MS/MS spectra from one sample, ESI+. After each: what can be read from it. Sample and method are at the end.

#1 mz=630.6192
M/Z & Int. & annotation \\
630.6172 & 100 & precursor \\
264.2682 & 50 & C18H34N+ \\
612.6088 & 18 & C42H78NO+ loss of H2O \\
282.2798 & 11 & C18H36NO+ \\
252.2684 & 7 & C17H34N+ \\
600.6058 & 5 & C41H78NO+ loss of CH2O \\
Assignment: Composition C42H80NO2+; not identified further. Class: Sphingolipids. tR 8.5 min.

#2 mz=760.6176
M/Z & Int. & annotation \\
184.0733 & 100 & C5H15NO4P+ \\
448.3565 & 29 & C24H51NO4P+ \\
619.6039 & 27 & C41H79O3+ \\
313.2754 & 25 & C19H37O3+ \\
369.3350 & 20 & C23H45O3+ \\
397.3662 & 15 & C25H49O3+ \\
392.2891 & 12 & C20H43NO4P+ \\
575.5073 & 10 &  \\
364.2607 & 9 &  \\
282.0508 & 7 &  \\
505.0986 & 6 &  \\
281.0508 & 6 &  \\
504.1036 & 6 &  \\
758.1743 & 6 &  \\
283.0472 & 6 &  \\
742.6068 & 5 & C43H85NO6P+ loss of H2O \\
751.5112 & 5 &  \\
397.3889 & 5 &  \\
344.0113 & 5 &  \\
356.0790 & 5 &  \\
343.0144 & 5 &  \\
492.3535 & 4 &  \\
758.1608 & 4 &  \\
357.0656 & 4 &  \\
Assignment: Composition C43H87NO7P+; not identified further. Class: Glycerophospholipids. tR 8.5 min.

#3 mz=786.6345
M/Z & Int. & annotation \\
786.6329 & 100 & precursor \\
395.3516 & 21 & C25H47O3+ \\
392.2940 & 10 &  \\
645.6158 & 9 & C43H81O3+ \\
184.0728 & 4 & C5H15NO4P+ \\
397.3682 & 4 & C25H49O3+ \\
339.2901 & 4 & C21H39O3+ \\
448.3500 & 3 &  \\
423.3832 & 3 & C27H51O3+ \\
390.2840 & 1 &  \\
364.2581 & 1 & C18H39NO4P+ \\
207.9971 & 1 &  \\
307.3005 & 1 & C21H39O+ \\
313.2714 & 1 & C19H37O3+ \\
390.2662 & 1 & C23H36NO4+ \\
Assignment: Composition C45H89NO7P+; not identified further. tR 8.5 min.

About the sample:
Organism: Mus musculus
Study design: Macrophages from wild type and RAGE knockout mice were left untreated or exposed to BSA control, palmitate plus oleate, or conditioned media from adipocytes treated with BSA or palmitate plus oleate. The study examines how fatty acids and genotype affect macrophage lipid levels, with 4 replicates per group.
Material: macrophages
Method: QTOF positive mode
Genotype: RAGE knockout
Project: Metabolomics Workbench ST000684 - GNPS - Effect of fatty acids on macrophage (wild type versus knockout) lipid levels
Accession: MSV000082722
